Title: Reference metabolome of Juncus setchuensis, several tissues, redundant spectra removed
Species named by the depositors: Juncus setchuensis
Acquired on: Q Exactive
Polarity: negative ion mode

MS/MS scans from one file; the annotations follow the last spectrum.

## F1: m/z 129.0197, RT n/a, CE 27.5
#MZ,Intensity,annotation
55.019,10,C3H3O- (C2H2O3 lost)
57.035,28,C3H5O- (C2O3 lost)
67.019,60,C4H3O- (CH2O3 lost)
68.998,7,C3HO2- (C2H4O2 lost)
70.983,11,
71.014,8,C3H3O2- (C2H2O2 lost)
72.993,5,C2HO3- (C3H4O lost)
73.029,5,C3H5O2- (C2O2 lost)
83.014,8,C4H3O2- (CH2O2 lost)
85.030,100,C4H5O2- (CO2 lost)
86.006,5,
88.040,5,
101.024,21,C4H5O3- (CO lost)
129.019,30,precursor
## F2: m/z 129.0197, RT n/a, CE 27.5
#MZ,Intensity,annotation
55.019,10,C3H3O- (C2H2O3 lost)
57.035,28,C3H5O- (C2O3 lost)
67.019,60,C4H3O- (CH2O3 lost)
68.998,7,C3HO2- (C2H4O2 lost)
70.983,11,
71.014,8,C3H3O2- (C2H2O2 lost)
72.993,5,C2HO3- (C3H4O lost)
73.029,5,C3H5O2- (C2O2 lost)
83.014,8,C4H3O2- (CH2O2 lost)
85.030,100,C4H5O2- (CO2 lost)
86.006,5,
88.040,5,
101.024,21,C4H5O3- (CO lost)
129.019,30,precursor
## F3: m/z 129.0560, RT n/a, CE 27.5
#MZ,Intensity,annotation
55.019,6,C3H3O- (C3H6O2 lost)
57.034,7,C3H5O- (C3H4O2 lost)
59.014,3,
67.019,3,
68.998,4,
71.005,3,
71.008,4,
83.050,17,C5H7O- (CH2O2 lost)
85.030,12,C4H5O2- (C2H4O lost)
85.066,100,C5H9O- (CO2 lost)
86.069,3,
101.024,4,C4H5O3- (C2H4 lost)
111.045,23,C6H7O2- (H2O lost)
129.056,36,precursor
## F4: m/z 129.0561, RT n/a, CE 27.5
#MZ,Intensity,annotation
55.019,9,C3H3O- (C3H6O2 lost)
57.034,18,C3H5O- (C3H4O2 lost)
59.014,5,C2H3O2- (C4H6O lost)
67.019,11,C4H3O- (C2H6O2 lost)
68.998,10,C3HO2- (C3H8O lost)
71.014,5,C3H3O2- (C3H6O lost)
72.993,6,C2HO3- (C4H8 lost)
73.030,6,C3H5O2- (C3H4O lost)
83.013,4,
83.050,25,C5H7O- (CH2O2 lost)
85.030,25,C4H5O2- (C2H4O lost)
85.066,100,C5H9O- (CO2 lost)
86.070,4,
87.009,5,C3H3O3- (C3H6 lost)
101.025,14,C4H5O3- (C2H4 lost)
111.045,35,C6H7O2- (H2O lost)
112.907,5,
129.056,41,precursor
## F5: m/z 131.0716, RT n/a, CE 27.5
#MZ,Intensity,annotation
55.019,1,
57.035,9,C3H5O- (C3H6O2 lost)
59.014,100,C2H3O2- (C4H8O lost)
68.998,4,
69.035,3,
71.014,16,C3H3O2- (C3H8O lost)
72.993,1,
73.030,23,C3H5O2- (C3H6O lost)
75.009,1,
85.030,26,C4H5O2- (C2H6O lost)
85.066,3,
87.045,12,C4H7O2- (C2H4O lost)
88.040,4,
101.024,2,
113.024,3,
131.071,6,precursor
## F6: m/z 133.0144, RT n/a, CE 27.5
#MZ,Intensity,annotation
71.014,86,C3H3O2- (CH2O3 lost)
72.017,2,
72.993,23,C2HO3- (C2H4O2 lost)
83.882,1,
87.009,2,
89.025,8,C3H5O3- (CO2 lost)
115.004,100,C4H3O4- (H2O lost)
116.007,3,
133.014,22,precursor
## F7: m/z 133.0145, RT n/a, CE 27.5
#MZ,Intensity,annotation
59.014,2,
71.014,84,C3H3O2- (CH2O3 lost)
72.017,1,
72.993,17,C2HO3- (C2H4O2 lost)
87.009,1,
89.025,8,C3H5O3- (CO2 lost)
115.004,100,C4H3O4- (H2O lost)
116.007,5,
133.014,21,precursor
## F8: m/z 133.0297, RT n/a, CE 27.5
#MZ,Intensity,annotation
59.014,2,
65.003,5,C4HO- (C4H4O lost)
71.014,19,
72.993,3,
77.040,23,C6H5- (C2O2 lost)
87.009,5,
87.045,2,
89.024,3,
89.040,9,C7H5- (CO2 lost)
93.034,4,
95.050,27,
104.027,2,
105.035,66,C7H5O- (CO lost)
106.038,4,
115.004,16,
121.030,4,
123.045,5,
133.030,100,precursor

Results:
F1 (129.0197): Ion formula C5H5O4-; adduct and structure open.
F2 (129.0197): Ion formula C5H5O4-; adduct and structure open.
F3 (129.0560): Ion formula C6H9O3-; adduct and structure open.
F4 (129.0561): Ion formula C6H9O3-; adduct and structure open.
F5 (131.0716): C6H11O3-; most likely C6H12O3 as [M-H]-. No structure assigned.
Ranked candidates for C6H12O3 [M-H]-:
  Paraldehyde, CC1OC(C)OC(C)O1 0.41
  CCOC(=O)CC(C)O 0.19
  2-Ethoxyethyl acetate, CCOCCOC(C)=O 0.04
  ethyl 2-hydroxybutanoate, CCOC(=O)C(O)CC 0.04
  other 0.32
F6 (133.0144): Ion formula C4H5O5-; adduct and structure open. Likely class: Hydroxy acids and derivatives.
F7 (133.0145): Ion formula C4H5O5-; adduct and structure open. Likely class: Hydroxy acids and derivatives.
F8 (133.0297): C8H5O2-; most likely C8H6O2 as [M-H]-. No structure assigned.
Ranked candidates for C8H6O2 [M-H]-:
  2-hydroxybicyclo[4.2.0]octa-1(6),2,4-trien-7-one, O=C1Cc2c(O)cccc21 0.09
  Benzofuran-5-ol, Oc1ccc2occc2c1 0.03
  other 0.88
